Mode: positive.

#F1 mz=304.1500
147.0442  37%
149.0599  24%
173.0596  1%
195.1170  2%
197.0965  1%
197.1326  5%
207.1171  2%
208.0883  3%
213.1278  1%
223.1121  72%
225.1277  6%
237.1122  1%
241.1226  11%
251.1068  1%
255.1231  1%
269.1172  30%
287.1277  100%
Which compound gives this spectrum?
Not annotated. tR 417 s.

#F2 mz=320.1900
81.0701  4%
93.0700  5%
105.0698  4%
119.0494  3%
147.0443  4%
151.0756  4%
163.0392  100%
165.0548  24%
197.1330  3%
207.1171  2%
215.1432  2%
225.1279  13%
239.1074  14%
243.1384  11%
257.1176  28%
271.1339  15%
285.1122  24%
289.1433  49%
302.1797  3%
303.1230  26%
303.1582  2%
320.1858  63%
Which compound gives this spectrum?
No annotation. tR 429 s.

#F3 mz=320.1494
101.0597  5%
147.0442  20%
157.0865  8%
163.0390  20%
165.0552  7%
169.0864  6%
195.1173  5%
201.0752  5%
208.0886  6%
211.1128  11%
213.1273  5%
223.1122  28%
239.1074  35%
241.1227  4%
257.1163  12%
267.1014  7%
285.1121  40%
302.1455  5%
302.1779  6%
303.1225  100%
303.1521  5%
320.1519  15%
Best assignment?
Likely formula C17H18O5 ([M+NH4]+, ion C17H22NO5+). Confidence 0.97. tR 404 s.
Peak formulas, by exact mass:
  101.0597 = C5H9O2+
  147.0442 = C9H7O2+
  157.0865 = C8H13O3+
  163.0390 = C9H7O3+
  165.0552 = C9H9O3+
  169.0864 = C9H13O3+
  195.1173 = C15H15+
  201.0752 = C9H13O5+
  211.1128 = C15H15O+
  213.1273 = C15H17O+
  223.1122 = C16H15O+ (loss of CH7NO4)
  239.1074 = C16H15O2+ (loss of CH7NO3)
  241.1227 = C16H17O2+ (loss of CH5NO3)
  267.1014 = C17H15O3+ (loss of 2 H2O + NH3)
  285.1121 = C17H17O4+ (loss of H2O + NH3)
  303.1225 = C17H19O5+ (loss of NH3)
  320.1519 = precursor

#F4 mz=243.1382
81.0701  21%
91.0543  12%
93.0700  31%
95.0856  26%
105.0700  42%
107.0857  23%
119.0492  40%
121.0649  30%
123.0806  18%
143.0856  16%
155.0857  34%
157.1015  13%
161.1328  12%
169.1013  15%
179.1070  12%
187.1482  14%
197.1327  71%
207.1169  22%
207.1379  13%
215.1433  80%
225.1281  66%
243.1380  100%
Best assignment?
The ion is C16H19O2+. Confidence 1.00. tR 428 s.
Peak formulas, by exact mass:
  81.0701 = C6H9+
  91.0543 = C7H7+
  93.0700 = C7H9+
  95.0856 = C7H11+
  105.0700 = C8H9+
  107.0857 = C8H11+
  119.0492 = C8H7O+
  121.0649 = C8H9O+
  123.0806 = C8H11O+
  143.0856 = C11H11+
  155.0857 = C12H11+ (loss of C4H8O2)
  157.1015 = C12H13+ (loss of C4H6O2)
  161.1328 = C12H17+ (loss of C4H2O2)
  169.1013 = C13H13+ (loss of C3H6O2)
  179.1070 = C11H15O2+ (loss of C5H4)
  187.1482 = C14H19+ (loss of C2O2)
  197.1327 = C15H17+ (loss of CH2O2)
  207.1169 = C16H15+ (loss of 2 H2O)
  215.1433 = C15H19O+ (loss of CO)
  225.1281 = C16H17O+ (loss of H2O)
  243.1380 = precursor

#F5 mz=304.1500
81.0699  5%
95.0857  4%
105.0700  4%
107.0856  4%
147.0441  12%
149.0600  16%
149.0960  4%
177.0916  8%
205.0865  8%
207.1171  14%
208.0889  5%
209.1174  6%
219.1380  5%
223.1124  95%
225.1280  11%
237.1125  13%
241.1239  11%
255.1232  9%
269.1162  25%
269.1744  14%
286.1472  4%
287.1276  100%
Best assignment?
Unknown. tR 423 s.

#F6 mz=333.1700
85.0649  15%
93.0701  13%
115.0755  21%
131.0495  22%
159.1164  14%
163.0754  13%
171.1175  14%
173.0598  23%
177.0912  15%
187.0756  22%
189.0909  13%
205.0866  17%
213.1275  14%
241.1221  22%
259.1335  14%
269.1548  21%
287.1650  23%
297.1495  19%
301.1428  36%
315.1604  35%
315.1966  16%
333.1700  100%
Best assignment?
The ion is C19H25O5+. Confidence 0.99. tR 428 s.
Peak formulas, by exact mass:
  85.0649 = C5H9O+
  93.0701 = C7H9+
  115.0755 = C6H11O2+
  131.0495 = C9H7O+
  159.1164 = C12H15+
  163.0754 = C10H11O2+
  171.1175 = C13H15+
  173.0598 = C11H9O2+
  177.0912 = C11H13O2+
  187.0756 = C12H11O2+
  189.0909 = C12H13O2+
  205.0866 = C12H13O3+
  213.1275 = C15H17O+
  241.1221 = C16H17O2+ (loss of C3H8O3)
  259.1335 = C16H19O3+ (loss of C3H6O2)
  269.1548 = C18H21O2+ (loss of CH2O2 + H2O)
  287.1650 = C18H23O3+ (loss of CH2O2)
  297.1495 = C19H21O3+ (loss of 2 H2O)
  301.1428 = C18H21O4+ (loss of CH4O)
  315.1604 = C19H23O4+ (loss of H2O)
  333.1700 = precursor

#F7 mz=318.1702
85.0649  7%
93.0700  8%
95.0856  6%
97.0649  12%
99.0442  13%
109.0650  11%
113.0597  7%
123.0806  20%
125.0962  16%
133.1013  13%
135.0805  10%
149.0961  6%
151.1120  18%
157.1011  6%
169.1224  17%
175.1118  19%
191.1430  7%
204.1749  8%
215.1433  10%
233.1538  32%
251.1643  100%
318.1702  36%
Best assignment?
The ion is C18H24NO4+. Confidence 0.95. tR 378 s.
Peak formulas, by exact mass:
  85.0649 = C5H9O+
  93.0700 = C7H9+
  95.0856 = C7H11+
  97.0649 = C6H9O+
  99.0442 = C5H7O2+
  109.0650 = C7H9O+
  113.0597 = C6H9O2+
  123.0806 = C8H11O+
  125.0962 = C8H13O+
  133.1013 = C10H13+
  135.0805 = C9H11O+
  149.0961 = C10H13O+
  151.1120 = C10H15O+
  157.1011 = C12H13+
  169.1224 = C10H17O2+
  175.1118 = C12H15O+
  191.1430 = C13H19O+
  204.1749 = C14H22N+
  215.1433 = C15H19O+
  233.1538 = C15H21O2+ (loss of C3H3NO2)
  251.1643 = C15H23O3+ (loss of C3HNO)
  318.1702 = precursor

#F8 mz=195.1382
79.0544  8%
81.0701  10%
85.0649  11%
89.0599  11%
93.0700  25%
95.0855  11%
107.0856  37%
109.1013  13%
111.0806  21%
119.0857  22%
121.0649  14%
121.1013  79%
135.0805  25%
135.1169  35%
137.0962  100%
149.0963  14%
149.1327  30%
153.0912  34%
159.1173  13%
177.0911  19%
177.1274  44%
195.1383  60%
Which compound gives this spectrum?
The ion is C12H19O2+. Confidence 1.00. tR 404 s.
Peak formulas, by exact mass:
  79.0544 = C6H7+
  81.0701 = C6H9+
  85.0649 = C5H9O+
  93.0700 = C7H9+
  95.0855 = C7H11+
  107.0856 = C8H11+ (loss of C4H8O2)
  109.1013 = C8H13+ (loss of C4H6O2)
  111.0806 = C7H11O+ (loss of C5H8O)
  119.0857 = C9H11+ (loss of C3H8O2)
  121.0649 = C8H9O+ (loss of C4H10O)
  121.1013 = C9H13+ (loss of C3H6O2)
  135.0805 = C9H11O+ (loss of C3H8O)
  135.1169 = C10H15+ (loss of C2H4O2)
  137.0962 = C9H13O+ (loss of C3H6O)
  149.0963 = C10H13O+ (loss of C2H6O)
  149.1327 = C11H17+ (loss of CH2O2)
  153.0912 = C9H13O2+ (loss of C3H6)
  159.1173 = C12H15+ (loss of 2 H2O)
  177.1274 = C12H17O+ (loss of H2O)
  195.1383 = precursor

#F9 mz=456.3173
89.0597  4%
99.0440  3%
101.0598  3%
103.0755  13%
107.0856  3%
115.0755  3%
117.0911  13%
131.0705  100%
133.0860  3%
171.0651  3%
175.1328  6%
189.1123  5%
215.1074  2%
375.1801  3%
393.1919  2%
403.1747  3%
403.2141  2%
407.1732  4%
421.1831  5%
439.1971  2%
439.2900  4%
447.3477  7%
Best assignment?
Likely formula C21H42O9 ([M+NH4]+, ion C21H46NO9+). Class: Organooxygen compounds. Confidence 0.94. tR 427 s.
Peak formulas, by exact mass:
  89.0597 = C4H9O2+
  103.0755 = C5H11O2+
  117.0911 = C6H13O2+
  131.0705 = C6H11O3+
  175.1328 = C9H19O3+
  189.1123 = C9H17O4+
  439.2900 = C21H43O9+ (loss of NH3)
Chance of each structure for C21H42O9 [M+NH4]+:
  CC(O)COC(C)COC(C)COC(C)COC(C)COC(C)COC(C)C(=O)O (in silico) (0.19)
  CC(O)COC(C)COC(C)COC(C)COC(C)COC(C)COCCC(=O)O (0.08)
  other (0.73)

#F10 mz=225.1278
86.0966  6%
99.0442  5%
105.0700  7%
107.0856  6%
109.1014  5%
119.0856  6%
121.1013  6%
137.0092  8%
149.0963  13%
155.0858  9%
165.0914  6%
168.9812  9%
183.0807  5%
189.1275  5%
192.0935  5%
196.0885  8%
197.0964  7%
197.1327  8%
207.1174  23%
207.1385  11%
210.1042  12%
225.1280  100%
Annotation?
The ion is best explained as C16H17O+. Possibly an in-source product of F4. tR 429 s.
Peak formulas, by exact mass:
  105.0700 = C8H9+
  107.0856 = C8H11+
  109.1014 = C8H13+
  119.0856 = C9H11+
  121.1013 = C9H13+
  149.0963 = C10H13O+ (loss of C6H4)
  155.0858 = C12H11+ (loss of C4H6O)
  183.0807 = C13H11O+ (loss of C3H6)
  192.0935 = C15H12+•
  196.0885 = C14H12O+•
  197.0964 = C14H13O+ (loss of C2H4)
  197.1327 = C15H17+ (loss of CO)
  207.1174 = C16H15+ (loss of H2O)
  210.1042 = C15H14O+•
  225.1280 = precursor

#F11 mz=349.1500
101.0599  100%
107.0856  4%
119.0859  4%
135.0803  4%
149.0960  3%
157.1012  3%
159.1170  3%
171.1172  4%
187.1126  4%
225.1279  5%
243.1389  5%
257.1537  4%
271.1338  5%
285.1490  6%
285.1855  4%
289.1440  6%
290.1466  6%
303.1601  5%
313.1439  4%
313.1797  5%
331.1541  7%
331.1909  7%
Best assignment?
Likely formula C15H24O9 ([M+H]+, ion C15H25O9+). Class: Carboxylic acids and derivatives. Another ion of the same compound would help confirm this. Confidence 0.92. tR 427 s.
Peak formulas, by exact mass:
  101.0599 = C5H9O2+

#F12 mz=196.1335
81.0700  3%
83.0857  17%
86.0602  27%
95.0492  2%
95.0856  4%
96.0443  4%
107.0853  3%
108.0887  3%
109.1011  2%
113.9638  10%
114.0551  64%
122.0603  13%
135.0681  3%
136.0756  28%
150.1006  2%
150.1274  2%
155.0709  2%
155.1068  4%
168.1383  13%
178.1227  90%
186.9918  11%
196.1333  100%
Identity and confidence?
The ion is C11H18NO2+. May be an in-source fragment. Confidence 0.99. tR 381 s.
Peak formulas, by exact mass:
  83.0857 = C6H11+
  86.0602 = C4H8NO+
  95.0856 = C7H11+
  114.0551 = C5H8NO2+ (loss of C6H10)
  122.0603 = C7H8NO+ (loss of C4H10O)
  136.0756 = C8H10NO+ (loss of C3H8O)
  168.1383 = C10H18NO+ (loss of CO)
  178.1227 = C11H16NO+ (loss of H2O)
  196.1333 = precursor

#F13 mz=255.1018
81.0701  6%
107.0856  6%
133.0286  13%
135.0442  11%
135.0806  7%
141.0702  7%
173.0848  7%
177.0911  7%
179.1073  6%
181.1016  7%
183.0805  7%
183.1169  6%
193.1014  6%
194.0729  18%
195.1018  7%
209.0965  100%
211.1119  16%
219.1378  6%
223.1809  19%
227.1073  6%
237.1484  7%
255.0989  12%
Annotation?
The ion is C16H15O3+. Confidence 1.00. tR 388 s.
Peak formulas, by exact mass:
  81.0701 = C6H9+
  107.0856 = C8H11+
  133.0286 = C8H5O2+
  135.0442 = C8H7O2+
  135.0806 = C9H11O+
  141.0702 = C11H9+
  181.1016 = C14H13+ (loss of C2H2O3)
  183.0805 = C13H11O+ (loss of C3H4O2)
  183.1169 = C14H15+ (loss of C2O3)
  193.1014 = C15H13+ (loss of CH2O3)
  194.0729 = C14H10O+•
  209.0965 = C15H13O+ (loss of CH2O2)
  211.1119 = C15H15O+ (loss of CO2)
  227.1073 = C15H15O2+ (loss of CO)
  255.0989 = precursor

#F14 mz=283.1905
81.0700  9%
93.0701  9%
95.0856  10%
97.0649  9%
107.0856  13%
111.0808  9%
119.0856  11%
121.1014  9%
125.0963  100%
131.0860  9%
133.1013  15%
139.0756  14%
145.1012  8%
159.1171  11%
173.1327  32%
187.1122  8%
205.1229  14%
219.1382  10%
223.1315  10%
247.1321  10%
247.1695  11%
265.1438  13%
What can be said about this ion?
Likely formula C16H26O4 ([M+H]+, ion C16H27O4+). Confidence 0.75. tR 395 s.
Peak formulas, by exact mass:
  81.0700 = C6H9+
  93.0701 = C7H9+
  95.0856 = C7H11+
  97.0649 = C6H9O+
  107.0856 = C8H11+
  111.0808 = C7H11O+
  119.0856 = C9H11+
  121.1014 = C9H13+
  125.0963 = C8H13O+
  131.0860 = C10H11+
  133.1013 = C10H13+
  139.0756 = C8H11O2+
  145.1012 = C11H13+
  173.1327 = C13H17+
  187.1122 = C13H15O+ (loss of C3H12O3)
  205.1229 = C13H17O2+ (loss of C3H10O2)
  219.1382 = C14H19O2+ (loss of C2H8O2)
  247.1695 = C16H23O2+ (loss of 2 H2O)

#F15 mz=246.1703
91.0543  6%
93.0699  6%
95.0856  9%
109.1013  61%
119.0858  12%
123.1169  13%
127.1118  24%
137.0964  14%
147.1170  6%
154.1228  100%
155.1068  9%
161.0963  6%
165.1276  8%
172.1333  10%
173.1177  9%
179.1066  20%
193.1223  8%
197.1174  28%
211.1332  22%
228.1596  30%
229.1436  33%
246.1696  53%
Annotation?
The ion is C12H24NO4+. Confidence 1.00. tR 398 s.
Peak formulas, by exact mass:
  91.0543 = C7H7+
  93.0699 = C7H9+
  95.0856 = C7H11+
  109.1013 = C8H13+
  119.0858 = C9H11+
  123.1169 = C9H15+
  127.1118 = C8H15O+
  137.0964 = C9H13O+
  147.1170 = C11H15+ (loss of CH9NO4)
  154.1228 = C9H16NO+ (loss of C3H8O3)
  155.1068 = C9H15O2+ (loss of C3H9NO2)
  161.0963 = C11H13O+ (loss of CH11NO3)
  165.1276 = C11H17O+ (loss of CH7NO3)
  172.1333 = C9H18NO2+ (loss of C3H6O2)
  173.1177 = C9H17O3+ (loss of C3H7NO)
  179.1066 = C11H15O2+ (loss of CH9NO2)
  193.1223 = C12H17O2+ (loss of 2 H2O + NH3)
  197.1174 = C11H17O3+ (loss of CH7NO)
  211.1332 = C12H19O3+ (loss of H2O + NH3)
  228.1596 = C12H22NO3+ (loss of H2O)
  229.1436 = C12H21O4+ (loss of NH3)
  246.1696 = precursor

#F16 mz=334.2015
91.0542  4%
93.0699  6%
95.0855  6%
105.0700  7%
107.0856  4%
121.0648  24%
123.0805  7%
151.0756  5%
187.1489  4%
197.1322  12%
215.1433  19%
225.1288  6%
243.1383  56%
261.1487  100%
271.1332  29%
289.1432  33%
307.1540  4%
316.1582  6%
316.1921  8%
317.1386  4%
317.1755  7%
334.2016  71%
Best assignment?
The ion is C19H28NO4+. Confidence 0.99. tR 407 s.
Peak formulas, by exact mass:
  93.0699 = C7H9+
  95.0855 = C7H11+
  105.0700 = C8H9+
  121.0648 = C8H9O+
  123.0805 = C8H11O+
  151.0756 = C9H11O2+
  197.1322 = C15H17+
  215.1433 = C15H19O+
  243.1383 = C16H19O2+ (loss of C3H9NO2)
  261.1487 = C16H21O3+ (loss of C3H7NO)
  271.1332 = C17H19O3+ (loss of C2H9NO)
  289.1432 = C17H21O4+ (loss of C2H7N)
  316.1921 = C19H26NO3+ (loss of H2O)
  317.1755 = C19H25O4+ (loss of NH3)
  334.2016 = precursor

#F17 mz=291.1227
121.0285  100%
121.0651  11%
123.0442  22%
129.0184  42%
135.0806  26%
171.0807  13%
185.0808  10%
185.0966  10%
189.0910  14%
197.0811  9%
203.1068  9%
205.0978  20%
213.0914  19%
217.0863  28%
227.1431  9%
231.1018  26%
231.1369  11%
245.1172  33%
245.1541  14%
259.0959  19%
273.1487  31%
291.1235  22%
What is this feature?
Likely formula C16H18O5 ([M+H]+, ion C16H19O5+). Confidence 0.83. tR 412 s.
Peak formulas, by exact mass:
  121.0285 = C7H5O2+
  121.0651 = C8H9O+
  123.0442 = C7H7O2+
  129.0184 = C5H5O4+
  135.0806 = C9H11O+
  171.0807 = C12H11O+
  185.0808 = C9H13O4+
  185.0966 = C13H13O+
  189.0910 = C12H13O2+
  197.0811 = C10H13O4+ (loss of C6H6O)
  203.1068 = C13H15O2+ (loss of C3H4O3)
  213.0914 = C14H13O2+ (loss of C2H6O3)
  217.0863 = C13H13O3+ (loss of C3H6O2)
  231.1018 = C14H15O3+ (loss of C2H4O2)
  245.1172 = C15H17O3+ (loss of CH2O2)
  259.0959 = C15H15O4+ (loss of CH4O)
  291.1235 = precursor

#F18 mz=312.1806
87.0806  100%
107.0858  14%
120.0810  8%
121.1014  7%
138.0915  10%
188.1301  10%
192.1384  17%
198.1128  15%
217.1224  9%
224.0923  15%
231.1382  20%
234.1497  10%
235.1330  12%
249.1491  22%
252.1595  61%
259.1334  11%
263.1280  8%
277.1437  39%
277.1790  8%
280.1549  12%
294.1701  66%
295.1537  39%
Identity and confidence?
The ion is C16H26NO5+. Confidence 0.99. tR 409 s.
Peak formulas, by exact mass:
  87.0806 = C5H11O+
  107.0858 = C8H11+
  120.0810 = C8H10N+
  121.1014 = C9H13+
  138.0915 = C8H12NO+
  192.1384 = C12H18NO+
  198.1128 = C10H16NO3+
  217.1224 = C14H17O2+ (loss of C2H9NO3)
  224.0923 = C11H14NO4+ (loss of C5H12O)
  231.1382 = C15H19O2+ (loss of CH7NO3)
  234.1497 = C14H20NO2+ (loss of C2H6O3)
  235.1330 = C14H19O3+ (loss of C2H7NO2)
  249.1491 = C15H21O3+ (loss of CH5NO2)
  252.1595 = C14H22NO3+ (loss of C2H4O2)
  259.1334 = C16H19O3+ (loss of 2 H2O + NH3)
  263.1280 = C15H19O4+ (loss of CH7NO)
  277.1437 = C16H21O4+ (loss of H2O + NH3)
  280.1549 = C15H22NO4+ (loss of CH4O)
  294.1701 = C16H24NO4+ (loss of H2O)
  295.1537 = C16H23O5+ (loss of NH3)

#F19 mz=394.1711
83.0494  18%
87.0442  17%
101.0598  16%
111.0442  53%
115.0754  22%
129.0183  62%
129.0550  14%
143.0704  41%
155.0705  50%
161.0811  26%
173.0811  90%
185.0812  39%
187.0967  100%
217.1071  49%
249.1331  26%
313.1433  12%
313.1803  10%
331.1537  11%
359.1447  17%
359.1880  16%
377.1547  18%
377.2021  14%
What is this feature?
Likely formula C16H24O10 ([M+NH4]+, ion C16H28NO10+). Class: Carboxylic acids and derivatives. Confidence 0.92. tR 414 s.
Peak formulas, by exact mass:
  83.0494 = C5H7O+
  87.0442 = C4H7O2+
  101.0598 = C5H9O2+
  111.0442 = C6H7O2+
  115.0754 = C6H11O2+
  129.0183 = C5H5O4+
  129.0550 = C6H9O3+
  143.0704 = C7H11O3+
  155.0705 = C8H11O3+
  161.0811 = C7H13O4+
  173.0811 = C8H13O4+
  185.0812 = C9H13O4+
  187.0967 = C9H15O4+
  217.1071 = C10H17O5+
  249.1331 = C11H21O6+

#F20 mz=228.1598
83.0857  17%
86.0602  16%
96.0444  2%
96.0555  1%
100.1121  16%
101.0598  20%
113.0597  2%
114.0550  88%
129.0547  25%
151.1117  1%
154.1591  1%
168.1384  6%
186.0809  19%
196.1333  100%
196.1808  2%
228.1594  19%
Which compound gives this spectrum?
Likely formula C12H21NO3 ([M+H]+, ion C12H22NO3+). Class: Fatty Acyls. Confidence 0.99. tR 379 s.
Peak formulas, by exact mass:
  83.0857 = C6H11+
  86.0602 = C4H8NO+
  100.1121 = C6H14N+
  101.0598 = C5H9O2+
  114.0550 = C5H8NO2+
  129.0547 = C6H9O3+ (loss of C6H13N)
  168.1384 = C10H18NO+ (loss of C2H4O2)
  196.1333 = C11H18NO2+ (loss of CH4O)
  228.1594 = precursor
Chance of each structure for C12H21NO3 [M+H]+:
  COC(=O)CCCC(=O)NC1CCCCC1 (in silico) (0.16)
  other (0.84)

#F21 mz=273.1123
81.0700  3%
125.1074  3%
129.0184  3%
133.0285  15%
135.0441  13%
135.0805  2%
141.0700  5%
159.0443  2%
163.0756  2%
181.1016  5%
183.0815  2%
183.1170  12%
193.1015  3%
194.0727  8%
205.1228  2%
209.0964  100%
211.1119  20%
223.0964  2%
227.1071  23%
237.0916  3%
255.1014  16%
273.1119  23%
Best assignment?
The ion is C16H17O4+. Confidence 1.00. tR 379 s.
Peak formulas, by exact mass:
  133.0285 = C8H5O2+
  135.0441 = C8H7O2+
  141.0700 = C11H9+
  181.1016 = C14H13+ (loss of C2H4O4)
  183.1170 = C14H15+ (loss of C2H2O4)
  209.0964 = C15H13O+ (loss of CH2O2 + H2O)
  211.1119 = C15H15O+ (loss of CH2O3)
  227.1071 = C15H15O2+ (loss of CH2O2)
  255.1014 = C16H15O3+ (loss of H2O)
  273.1119 = precursor

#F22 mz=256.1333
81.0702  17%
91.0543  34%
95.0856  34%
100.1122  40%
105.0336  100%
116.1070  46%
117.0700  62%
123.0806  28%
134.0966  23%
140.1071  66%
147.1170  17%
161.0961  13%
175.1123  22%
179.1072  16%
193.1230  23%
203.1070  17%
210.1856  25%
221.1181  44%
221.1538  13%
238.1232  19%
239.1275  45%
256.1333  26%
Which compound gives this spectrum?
Likely formula C16H17NO2 ([M+H]+, ion C16H18NO2+). Class: Benzene and substituted derivatives. Confidence 0.96. tR 410 s.
Peak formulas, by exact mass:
  81.0702 = C6H9+
  91.0543 = C7H7+
  95.0856 = C7H11+
  105.0336 = C7H5O+
  117.0700 = C9H9+
  123.0806 = C8H11O+
  134.0966 = C9H12N+
  140.1071 = C8H14NO+
  147.1170 = C11H15+
  161.0961 = C11H13O+ (loss of C5H5NO)
  175.1123 = C12H15O+ (loss of C4H3NO)
  179.1072 = C11H15O2+ (loss of C5H3N)
  203.1070 = C13H15O2+ (loss of C3H3N)
  238.1232 = C16H16NO+ (loss of H2O)
  256.1333 = precursor
Chance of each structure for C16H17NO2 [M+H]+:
  N-Benzoyl-L-phenylalaninol, O=C(NC(CO)Cc1ccccc1)c1ccccc1 (0.20)
  other (0.80)

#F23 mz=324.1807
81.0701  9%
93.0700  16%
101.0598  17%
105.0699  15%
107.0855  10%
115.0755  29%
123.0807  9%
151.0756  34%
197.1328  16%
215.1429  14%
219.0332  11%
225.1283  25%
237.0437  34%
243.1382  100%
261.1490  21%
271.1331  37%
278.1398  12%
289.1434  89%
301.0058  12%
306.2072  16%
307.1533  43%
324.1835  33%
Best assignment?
Likely formula C17H22O5 ([M+NH4]+, ion C17H26NO5+). Confidence 0.98. tR 398 s.
Peak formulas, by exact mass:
  81.0701 = C6H9+
  93.0700 = C7H9+
  101.0598 = C5H9O2+
  105.0699 = C8H9+
  107.0855 = C8H11+
  115.0755 = C6H11O2+
  123.0807 = C8H11O+
  151.0756 = C9H11O2+
  197.1328 = C15H17+
  215.1429 = C15H19O+
  225.1283 = C16H17O+ (loss of CH9NO4)
  243.1382 = C16H19O2+ (loss of CH7NO3)
  261.1490 = C16H21O3+ (loss of CH5NO2)
  271.1331 = C17H19O3+ (loss of 2 H2O + NH3)
  278.1398 = C15H20NO4+ (loss of C2H6O)
  289.1434 = C17H21O4+ (loss of H2O + NH3)
  324.1835 = precursor

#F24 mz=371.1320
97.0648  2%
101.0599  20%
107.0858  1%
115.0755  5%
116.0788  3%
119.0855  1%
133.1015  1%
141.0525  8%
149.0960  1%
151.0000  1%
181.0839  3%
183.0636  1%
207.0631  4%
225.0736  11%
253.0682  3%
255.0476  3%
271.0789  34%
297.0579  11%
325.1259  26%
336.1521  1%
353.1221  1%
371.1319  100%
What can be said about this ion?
Likely formula C15H24O9 ([M+Na]+, ion C15H24NaO9+). Class: Carboxylic acids and derivatives. Confidence 0.99. tR 426 s.
Peak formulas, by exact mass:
  97.0648 = C6H9O+
  101.0599 = C5H9O2+
  115.0755 = C6H11O2+
  141.0525 = C5H10NaO3+
  181.0839 = C8H14NaO3+
  183.0636 = C7H12NaO4+
  207.0631 = C9H12NaO4+
  225.0736 = C9H14NaO5+
  253.0682 = C10H14NaO6+
  255.0476 = C9H12NaO7+
  271.0789 = C10H16NaO7+
  297.0579 = C11H14NaO8+ (loss of C4H10O)
  325.1259 = C14H22NaO7+ (loss of CH2O2)
  353.1221 = C15H22NaO8+ (loss of H2O)
  371.1319 = precursor

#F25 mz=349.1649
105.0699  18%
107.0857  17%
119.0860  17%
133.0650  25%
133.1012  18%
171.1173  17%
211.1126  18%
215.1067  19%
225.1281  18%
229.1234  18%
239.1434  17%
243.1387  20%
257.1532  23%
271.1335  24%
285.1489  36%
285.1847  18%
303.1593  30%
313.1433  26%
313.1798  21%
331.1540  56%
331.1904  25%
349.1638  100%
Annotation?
The ion is C19H25O6+. Confidence 1.00. tR 388 s.
Peak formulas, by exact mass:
  105.0699 = C8H9+
  107.0857 = C8H11+
  119.0860 = C9H11+
  133.0650 = C9H9O+
  133.1012 = C10H13+
  171.1173 = C13H15+
  211.1126 = C15H15O+
  215.1067 = C14H15O2+
  225.1281 = C16H17O+
  229.1234 = C15H17O2+
  239.1434 = C17H19O+
  243.1387 = C16H19O2+
  257.1532 = C17H21O2+ (loss of C2H4O4)
  271.1335 = C17H19O3+ (loss of C2H6O3)
  285.1489 = C18H21O3+ (loss of CH2O2 + H2O)
  303.1593 = C18H23O4+ (loss of CH2O2)
  313.1433 = C19H21O4+ (loss of 2 H2O)
  331.1540 = C19H23O5+ (loss of H2O)
  349.1638 = precursor

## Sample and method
Source given for the study: environmental samples
Acquired on: Q Exactive
Preparation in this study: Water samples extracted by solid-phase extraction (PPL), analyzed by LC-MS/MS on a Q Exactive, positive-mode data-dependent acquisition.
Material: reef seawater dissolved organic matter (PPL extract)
Extract: solid-phase extraction (PPL)
Setting: coral reef, Moorea
Data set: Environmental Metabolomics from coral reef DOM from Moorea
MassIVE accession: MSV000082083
